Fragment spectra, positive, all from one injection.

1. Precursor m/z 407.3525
389.3419 (1000) C26H45O2+ (loss of H2O)
125.0602 (981) C7H9O2+
99.0447 (903) C5H7O2+
407.3540 (381) C26H47O3+ (precursor)
69.0708 (306) C5H9+
81.0706 (296) C6H9+
95.0862 (251) C7H11+
57.0709 (210) C4H9+
83.0862 (185) C6H11+
55.0552 (172) C4H7+
67.0552 (153) C5H7+
71.0863 (134) C5H11+
97.1019 (124) C7H13+
371.3311 (122) C26H43O+ (loss of 2 H2O)
109.1018 (114) C8H13+
107.0860 (113) C8H11+
193.1227 (111) C12H17O2+
133.1014 (107) C10H13+
Call: The ion is C26H47O3+. (p = 0.99). Collision energy 27.5.

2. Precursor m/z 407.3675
407.3675 (1000) C30H47+ (precursor)
95.0861 (869) C7H11+
109.1017 (604) C8H13+
81.0706 (475) C6H9+
107.0861 (414) C8H11+
133.1014 (358) C10H13+
121.1015 (354) C9H13+
119.0859 (325) C9H11+
217.1953 (313) C16H25+
105.0704 (270) C8H9+
123.1171 (269) C9H15+
203.1798 (257) C15H23+
93.0705 (246) C7H9+
135.1171 (234) C10H15+
147.1170 (231) C11H15+
161.1327 (219) C12H17+
67.0551 (217) C5H7+
69.0707 (208) C5H9+
Call: The ion is C30H47+. (p = 0.97). Collision energy 27.5.

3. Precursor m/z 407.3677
407.3679 (1000) C30H47+ (precursor)
95.0862 (823) C7H11+
109.1017 (675) C8H13+
81.0706 (443) C6H9+
107.0860 (416) C8H11+
133.1014 (378) C10H13+
119.0860 (377) C9H11+
121.1015 (360) C9H13+
217.1951 (280) C16H25+
135.1171 (270) C10H15+
105.0704 (257) C8H9+
147.1170 (252) C11H15+
203.1797 (252) C15H23+
123.1171 (244) C9H15+
93.0705 (232) C7H9+
189.1639 (224) C14H21+
67.0551 (217) C5H7+
161.1327 (208) C12H17+
Call: The ion is C30H47+. (p = 0.97). Collision energy 27.5.

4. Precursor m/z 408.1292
142.0654 (1000) C10H8N+
160.0760 (813) C10H10NO+
408.1283 (602) C19H22NO9+ (precursor)
364.1393 (343) C18H22NO7+ (loss of CO2)
115.0546 (166) C9H7+
85.0290 (110) C4H5O2+
69.0344 (98) C4H5O+
127.0393 (90) C6H7O3+
143.0733 (89)
144.0804 (73) C10H10N+
97.0289 (67) C5H5O2+
109.0288 (51) C6H5O2+
322.1279 (51) C16H20NO6+ (loss of C3H2O3)
132.0807 (49) C9H10N+
81.0341 (44) C5H5O+
130.0652 (34)
158.0602 (33)
167.0702 (33)
Call: The ion is C19H22NO9+. (p = 0.95). Collision energy 27.5.

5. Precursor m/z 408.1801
162.0222 (1000) C5H8NO3S+
262.1110 (561) C11H20NO4S+
116.0168 (537) C4H6NOS+
83.0863 (420) C6H11+
159.0841 (340) C8H15OS+
144.0115 (325) C5H6NO2S+
55.0552 (300) C4H7+
279.1373 (290) C11H23N2O4S+
84.0451 (226) C4H6NO+
333.1482 (164) C14H25N2O5S+ (loss of C2H5NO2)
58.9959 (152) C2H3S+
86.9907 (112) C3H3OS+
408.1799 (91) C16H30N3O7S+ (precursor)
261.1061 (60)
130.0502 (57) C5H8NO3+
76.0223 (54) C2H6NS+
129.0658 (39) C5H9N2O2+
176.1106 (39) C8H18NOS+
Call: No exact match. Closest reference: S-hexyl-glutathione, CCCCCCSCC(NC(=O)CCC(N)C(=O)O)C(=O)NCC(=O)O ([M+H]+ 392.1850), shifted by +15.9949 (+O). Ion C16H30N3O7S+, neutral C16H29N3O7S. The formula is firmer than the structure. Collision energy 27.5.

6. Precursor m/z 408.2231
229.1437 (1000) C12H21O4+
147.1170 (510) C11H15+
165.1277 (358) C11H17O+
81.0706 (320) C6H9+
123.1172 (190) C9H15+
105.0704 (161) C8H9+
183.1382 (140) C11H19O2+
85.0291 (139) C4H5O2+
121.1014 (128) C9H13+
119.0859 (116) C9H11+
211.1329 (106) C12H19O3+
91.0548 (83) C7H7+
67.0551 (78) C5H7+
95.0861 (66) C7H11+
107.0860 (59) C8H11+
69.0707 (54) C5H9+
79.0550 (51) C6H7+
83.0863 (47) C6H11+
Call: C18H34NO9+; most likely C18H30O9 as [M+NH4]+. No structure assigned. (p = 0.99). Collision energy 27.5.

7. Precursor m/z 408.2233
128.0710 (1000)
82.0659 (804)
133.1015 (782) C10H13+
211.1333 (647) C12H19O3+
193.1227 (564) C12H17O2+
193.1591 (373) C13H21O+
119.0860 (308) C9H11+
91.0548 (299) C7H7+
71.0501 (298) C4H7O+
105.0704 (295) C8H9+
85.0292 (262) C4H5O2+
175.1481 (241) C13H19+
67.0551 (227) C5H7+
147.1170 (227) C11H15+
175.1126 (225) C12H15O+
81.0707 (220) C6H9+
93.0705 (200) C7H9+
100.0762 (197)
Call: The ion is C18H34NO9+. (p = 0.99). Collision energy 27.5.

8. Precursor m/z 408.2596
175.1484 (1000) C13H19+
229.1801 (968) C13H25O3+
211.1694 (716) C13H23O2+
193.1589 (653) C13H21O+
119.0859 (527) C9H11+
133.1014 (486) C10H13+
135.1170 (479) C10H15+
163.1483 (391) C12H19+
105.0704 (253) C8H9+
107.0859 (234) C8H11+
81.0706 (201) C6H9+
95.0862 (193) C7H11+
93.0704 (135) C7H9+
109.1015 (113) C8H13+
123.1171 (90) C9H15+
121.1016 (88) C9H13+
181.1584 (82) C12H21O+
69.0708 (75) C5H9+
Call: The ion is C19H38NO8+. (p = 1.00). Collision energy 27.5.

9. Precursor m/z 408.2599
175.1486 (1000) C13H19+
119.0861 (637) C9H11+
193.1591 (614) C13H21O+
133.1015 (470) C10H13+
107.0861 (388) C8H11+
155.1069 (364) C9H15O2+
125.0965 (311) C8H13O+
105.0705 (303) C8H9+
95.0862 (275) C7H11+
81.0707 (249) C6H9+
109.1018 (223) C8H13+
93.0708 (202) C7H9+
85.0293 (188) C4H5O2+
147.1171 (177) C11H15+
135.1171 (167) C10H15+
211.1696 (167) C13H23O2+
91.0550 (164) C7H7+
69.0708 (140) C5H9+
Call: C19H38NO8+; most likely C19H34O8 as [M+NH4]+. No structure assigned. (p = 0.94). Collision energy 27.5.

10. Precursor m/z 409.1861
217.1225 (1000) C14H17O2+
161.0963 (878) C11H13O+
409.1858 (694) C21H29O8+ (precursor)
235.1329 (552) C14H19O3+
189.1276 (526) C13H17O+
175.1119 (504) C12H15O+
199.1121 (407) C14H15O+
171.1171 (375) C13H15+
119.0859 (359) C9H11+
157.1014 (328) C12H13+
105.0703 (318) C8H9+
83.0498 (297) C5H7O+
91.0548 (262) C7H7+
111.0445 (262) C6H7O2+
133.1014 (262) C10H13+
95.0499 (221) C6H7O+
154.0500 (219)
143.0858 (209) C11H11+
Call: C21H29O8+; most likely C21H28O8 as [M+H]+. No structure assigned. (p = 0.95). Collision energy 27.5.

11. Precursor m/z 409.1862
409.1867 (1000) C21H29O8+ (precursor)
217.1228 (929) C14H17O2+
161.0965 (896) C11H13O+
189.1278 (563) C13H17O+
175.1122 (552) C12H15O+
171.1172 (426) C13H15+
199.1122 (400) C14H15O+
119.0861 (398) C9H11+
125.0965 (385) C8H13O+
105.0705 (361) C8H9+
157.1016 (340) C12H13+
91.0550 (313) C7H7+
235.1336 (305) C14H19O3+
133.1014 (270) C10H13+
143.0860 (209) C11H11+
129.0703 (199) C10H9+
69.0344 (186) C4H5O+
135.0808 (184) C9H11O+
Call: C21H29O8+; most likely C21H28O8 as [M+H]+. No structure assigned. (p = 0.96). Collision energy 27.5.

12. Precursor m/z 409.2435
163.1484 (1000) C12H19+
211.1698 (516) C13H23O2+
107.0860 (504) C8H11+
175.1485 (491) C13H19+
133.1015 (430) C10H13+
199.1693 (367) C12H23O2+
193.1590 (347) C13H21O+
181.1589 (346) C12H21O+
81.0707 (311) C6H9+
229.1803 (304) C13H25O3+
95.0862 (294) C7H11+
119.0860 (292) C9H11+
135.1171 (291) C10H15+
99.0811 (274) C6H11O+
93.0705 (220) C7H9+
105.0705 (188) C8H9+
121.1015 (187) C9H13+
85.0292 (153) C4H5O2+
Call: C19H37O9+; most likely C19H36O9 as [M+H]+. No structure assigned. (p = 0.94). Collision energy 27.5.

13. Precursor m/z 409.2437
211.1695 (1000) C13H23O2+
175.1484 (894) C13H19+
247.1905 (626) C13H27O4+
95.0861 (570) C7H11+
133.1013 (549) C10H13+
193.1591 (547) C13H21O+
119.0859 (519) C9H11+
135.1169 (476) C10H15+
229.1801 (472) C13H25O3+
163.1483 (466) C12H19+
81.0706 (459) C6H9+
107.0860 (449) C8H11+
93.0705 (439) C7H9+
105.0704 (382) C8H9+
109.1017 (291) C8H13+
147.1170 (203) C11H15+
121.1017 (189) C9H13+
79.0549 (183) C6H7+
Call: C19H37O9+; most likely C19H36O9 as [M+H]+. No structure assigned. (p = 0.99). Collision energy 27.5.

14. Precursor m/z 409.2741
105.0704 (1000) C8H9+
221.1537 (616) C14H21O2+
119.0859 (589) C9H11+
95.0862 (563) C7H11+
81.0707 (540) C6H9+
409.2734 (478) C27H37O3+ (precursor)
93.0704 (425) C7H9+
107.0861 (412) C8H11+
95.0498 (374) C6H7O+
145.1012 (366) C11H13+
147.1170 (360) C11H15+
121.1014 (319) C9H13+
91.0547 (315) C7H7+
109.1016 (302) C8H13+
133.1016 (277) C10H13+
67.0550 (230) C5H7+
165.0912 (228) C10H13O2+
131.0858 (224) C10H11+
Call: The ion is C27H37O3+. (p = 0.99). Collision energy 27.5.

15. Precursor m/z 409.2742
105.0704 (1000) C8H9+
409.2740 (775) C27H37O3+ (precursor)
221.1537 (765) C14H21O2+
119.0860 (741) C9H11+
93.0706 (535) C7H9+
95.0498 (534) C6H7O+
145.1014 (456) C11H13+
91.0549 (434) C7H7+
81.0707 (406) C6H9+
95.0862 (393) C7H11+
165.0914 (349) C10H13O2+
147.1170 (340) C11H15+
107.0861 (332) C8H11+
157.1015 (329) C12H13+
131.0860 (291) C10H11+
109.1018 (269) C8H13+
67.0551 (257) C5H7+
151.0756 (257) C9H11O2+
Call: The ion is C27H37O3+. (p = 0.99). Collision energy 27.5.

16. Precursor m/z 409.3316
127.0393 (1000) C6H7O3+
391.3212 (564) C25H43O3+ (loss of H2O)
109.0289 (418) C6H5O2+
69.0708 (320) C5H9+
409.3318 (251) C25H45O4+ (precursor)
83.0863 (216) C6H11+
183.1019 (178) C10H15O3+
57.0708 (162) C4H9+
97.1018 (151) C7H13+
81.0342 (148) C5H5O+
55.0552 (144) C4H7+
71.0864 (129) C5H11+
55.0187 (108) C3H3O+
115.0395 (106) C5H7O3+
253.1801 (101) C15H25O3+
111.1171 (89) C8H15+
169.0863 (83) C9H13O3+
197.1179 (78) C11H17O3+
Call: The ion is C25H45O4+. (p = 0.97). Collision energy 27.5.

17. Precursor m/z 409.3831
409.3831 (1000) C30H49+ (precursor)
81.0706 (725) C6H9+
95.0861 (725) C7H11+
109.1016 (604) C8H13+
69.0707 (568) C5H9+
107.0860 (395) C8H11+
121.1013 (361) C9H13+
123.1171 (305) C9H15+
93.0704 (287) C7H9+
83.0862 (279) C6H11+
119.0859 (275) C9H11+
133.1013 (267) C10H13+
67.0550 (261) C5H7+
149.1327 (252) C11H17+
135.1170 (249) C10H15+
105.0704 (234) C8H9+
147.1171 (221) C11H15+
55.0551 (214) C4H7+
Call: The ion is C30H49+. (p = 1.00). Collision energy 27.5.

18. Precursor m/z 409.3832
95.0861 (1000) C7H11+
81.0706 (667) C6H9+
137.1326 (586) C10H17+
109.1016 (311) C8H13+
409.3833 (270) C30H49+ (precursor)
67.0550 (222) C5H7+
107.0860 (193) C8H11+
135.1171 (175) C10H15+
69.0708 (144) C5H9+
123.1171 (144) C9H15+
121.1014 (141) C9H13+
149.1327 (139) C11H17+
93.0705 (132) C7H9+
119.0860 (97) C9H11+
105.0704 (92) C8H9+
133.1014 (90) C10H13+
147.1167 (85) C11H15+
259.2420 (84) C19H31+
Call: The ion is C30H49+. (p = 1.00). Collision energy 27.5.

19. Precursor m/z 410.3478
71.0864 (1000) C5H11+
57.0708 (999) C4H9+
85.1019 (985) C6H13+
89.0604 (589)
177.1124 (377)
393.3217 (314) C21H45O6+ (loss of NH3)
195.1230 (283) C8H19O5+
133.0861 (234)
105.0704 (214) C8H9+
59.0501 (196) C3H7O+
199.2058 (151) C13H27O+
141.1639 (144) C10H21+
119.0861 (123) C9H11+
99.1175 (120) C7H15+
93.0706 (115) C7H9+
95.0498 (108) C6H7O+
222.1574 (102)
221.1537 (93) C14H21O2+
Call: C21H48NO6+; most likely C21H44O6 as [M+NH4]+. No structure assigned. Class: Organooxygen compounds. (p = 0.95). Collision energy 27.5.

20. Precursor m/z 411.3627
95.0862 (1000) C7H11+
81.0707 (729) C6H9+
137.1328 (596) C10H17+
109.1018 (303) C8H13+
411.3624 (281) C29H47O+ (precursor)
107.0861 (235) C8H11+
123.1172 (231) C9H15+
93.0704 (224) C7H9+
67.0550 (196) C5H7+
243.2117 (152) C18H27+
105.0704 (150) C8H9+
133.1015 (130) C10H13+
135.1172 (128) C10H15+
121.1017 (124) C9H13+
149.1325 (123) C11H17+
69.0708 (120) C5H9+
57.0708 (118) C4H9+
393.3521 (102) C29H45+ (loss of H2O)
Call: The ion is C29H47O+. (p = 1.00). Collision energy 27.5.

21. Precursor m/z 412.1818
85.0291 (1000) C4H5O2+
127.0393 (796) C6H7O3+
105.0187 (677) C3H5O4+
87.0084 (433) C3H3O3+
145.0497 (430) C6H9O4+
97.0290 (375) C5H5O2+
69.0343 (362) C4H5O+
81.0342 (324) C5H5O+
109.0289 (305) C6H5O2+
231.0501 (248)
159.0290 (203) C6H7O5+
87.0811 (183) C5H11O+
99.0446 (171) C5H7O2+
69.0708 (132) C5H9+
147.1017 (115) C7H15O3+
55.0188 (104) C3H3O+
73.0292 (99) C3H5O2+
53.0396 (81) C4H5+
Call: C16H30NO11+; most likely C16H26O11 as [M+NH4]+. No structure assigned. (p = 0.98). Collision energy 27.5.

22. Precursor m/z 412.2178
85.0292 (1000) C4H5O2+
73.0292 (831) C3H5O2+
97.0290 (573) C5H5O2+
145.0498 (533) C6H9O4+
133.0498 (368) C5H9O4+
69.0344 (344) C4H5O+
115.0394 (325) C5H7O3+
127.0393 (315) C6H7O3+
163.0603 (258) C6H11O5+
57.0344 (185) C3H5O+
61.0293 (157) C2H5O2+
259.0820 (127)
109.0289 (99) C6H5O2+
223.0601 (84) C11H11O5+
241.0711 (84)
55.0188 (79) C3H3O+
81.0342 (69) C5H5O+
263.1494 (63) C12H23O6+
Call: [M+NH4]+, C17H30O10, CCC=CCCOC1OC(COC2OCC(O)C(O)C2O)C(O)C(O)C1O, 3-Hexenylvicianoside [level 2] Regioisomers cannot be ruled out by MS2. (Lipids and lipid-like molecules / Fatty Acyls). Collision energy 27.5.

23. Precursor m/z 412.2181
85.0291 (1000) C4H5O2+
73.0292 (695) C3H5O2+
97.0290 (535) C5H5O2+
145.0497 (514) C6H9O4+
133.0497 (428) C5H9O4+
127.0393 (361) C6H7O3+
163.0603 (322) C6H11O5+
69.0343 (299) C4H5O+
115.0394 (251) C5H7O3+
57.0345 (164) C3H5O+
61.0293 (127) C2H5O2+
259.0818 (125)
263.1492 (99) C12H23O6+
109.0288 (86) C6H5O2+
241.0711 (84)
55.0187 (80) C3H3O+
295.1012 (68)
117.0549 (66)
Call: C17H30O10, seen as [M+NH4]+. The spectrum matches 3-Hexenylvicianoside, CCC=CCCOC1OC(COC2OCC(O)C(O)C2O)C(O)C(O)C1O (MSI level 2). Stereochemistry is not determined. Belongs to Fatty Acyls. Collision energy 27.5.

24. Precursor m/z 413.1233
413.1237 (1000) C22H21O8+ (precursor)
327.0504 (266) C17H11O7+ (loss of C5H10O)
369.0974 (160) C20H17O7+ (loss of C2H4O)
97.0655 (112) C6H9O+
315.0500 (104) C16H11O7+ (loss of C6H10O)
313.0708 (101) C17H13O6+
284.0321 (72) C15H8O6+•
354.0733 (70) C19H14O7+•
287.0554 (64) C15H11O6+
312.0268 (57)
256.0372 (52) C14H8O5+•
244.0370 (46) C13H8O5+•
316.0582 (44) C16H12O7+•
302.0426 (43) C15H10O7+•
259.0605 (42) C14H11O5+
298.0482 (26)
272.0321 (24)
317.0665 (24) C16H13O7+ (loss of C6H8O)
Call: C22H21O8+; most likely C22H20O8 as [M+H]+. No structure assigned. (p = 0.94). Collision energy 27.5.

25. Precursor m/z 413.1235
183.0291 (1000) C8H7O5+
413.1234 (819) C22H21O8+ (precursor)
168.0056 (343) C7H4O5+•
341.0656 (208) C18H13O7+ (loss of C4H8O)
395.1129 (149) C22H19O7+ (loss of H2O)
186.0162 (142) C7H6O6+•
326.0423 (135) C17H10O7+•
354.0735 (109) C19H14O7+•
369.0970 (87) C20H17O7+ (loss of C2H4O)
356.0893 (68)
257.0812 (59) C15H13O4+
317.0659 (57) C16H13O7+ (loss of C6H8O)
328.0583 (53)
339.0499 (50) C18H11O7+ (loss of C4H10O)
302.0427 (44)
367.1187 (43) C21H19O6+ (loss of CH2O2)
127.0028 (38)
112.0160 (33)
Call: The ion is C22H21O8+. (p = 0.96). Collision energy 27.5.

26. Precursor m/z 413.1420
136.0620 (1000) C5H6N5+ protonated adenine
162.0413 (627) C6H4N5O+
281.0995 (586) C10H13N6O4+
120.0658 (83) C4H10NO3+
83.0863 (54)
101.0966 (47)
119.0356 (29) C5H3N4+
55.0552 (26)
85.0290 (26) C4H5O2+
74.0608 (21) C3H8NO+
Call: C15H20N6O8, seen as [M+H]+. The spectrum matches N6-Threonylcarbamoyladenosine, CC(O)C(NC(=O)Nc1ncnc2c1ncn2C1OC(CO)C(O)C1O)C(=O)O (MSI level 2). Collision energy 27.5.

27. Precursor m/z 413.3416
413.3418 (1000) C28H45O2+ (precursor)
95.0862 (231) C7H11+
109.1017 (159) C8H13+
121.1015 (106) C9H13+
193.1223 (105) C12H17O2+
81.0706 (93) C6H9+
107.0862 (78) C8H11+
123.1172 (78) C9H15+
135.1170 (69) C10H15+
69.0708 (64) C5H9+
137.1328 (49) C10H17+
67.0550 (42) C5H7+
205.1949 (42) C15H25+
149.1331 (40) C11H17+
93.0705 (39) C7H9+
111.1175 (30) C8H15+
119.0861 (30) C9H11+
163.1483 (27) C12H19+
Call: The ion is C28H45O2+. (p = 1.00). Collision energy 27.5.

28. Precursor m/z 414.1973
85.0291 (1000) C4H5O2+
133.0498 (913) C5H9O4+
69.0343 (751) C4H5O+
115.0394 (715) C5H7O3+
97.0290 (692) C5H5O2+
145.0497 (467) C6H9O4+
87.0447 (434) C4H7O2+
85.0656 (269) C5H9O+
127.0393 (249) C6H7O3+
199.0969 (243) C10H15O4+
57.0344 (227) C3H5O+
163.0604 (152) C6H11O5+
73.0292 (141) C3H5O2+
81.0342 (140) C5H5O+
229.1069 (139)
147.0440 (104) C9H7O2+
150.0763 (92) C5H12NO4+
61.0292 (90) C2H5O2+
Call: C16H32NO11+; most likely C16H28O11 as [M+NH4]+. No structure assigned. (p = 0.99). Collision energy 27.5.

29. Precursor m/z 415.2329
85.0291 (1000) C4H5O2+
109.1017 (936) C8H13+
81.0706 (594) C6H9+
253.1799 (549)
179.1069 (523) C11H15O2+
107.0861 (498) C8H11+
69.0707 (465) C5H9+
105.0704 (458) C8H9+
147.1172 (455) C11H15+
133.1013 (424) C10H13+
97.0654 (401) C6H9O+
119.0859 (387) C9H11+
235.1694 (383)
67.0552 (369) C5H7+
69.0344 (357) C4H5O+
93.0705 (336) C7H9+
149.0964 (309) C10H13O+
137.0962 (294) C9H13O+
Call: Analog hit: Megastigm-5-en-4-one 9-glucoside | CC1=C(CCC(C)OC2OC(CO)C(O)C(O)C2O)C(C)(C)CCC1=O | [M+H]+ | delta +42.0106 | +C2H2O. So [M+H]+ of C21H34O8. Treat the relationship as a lead only. Collision energy 27.5.
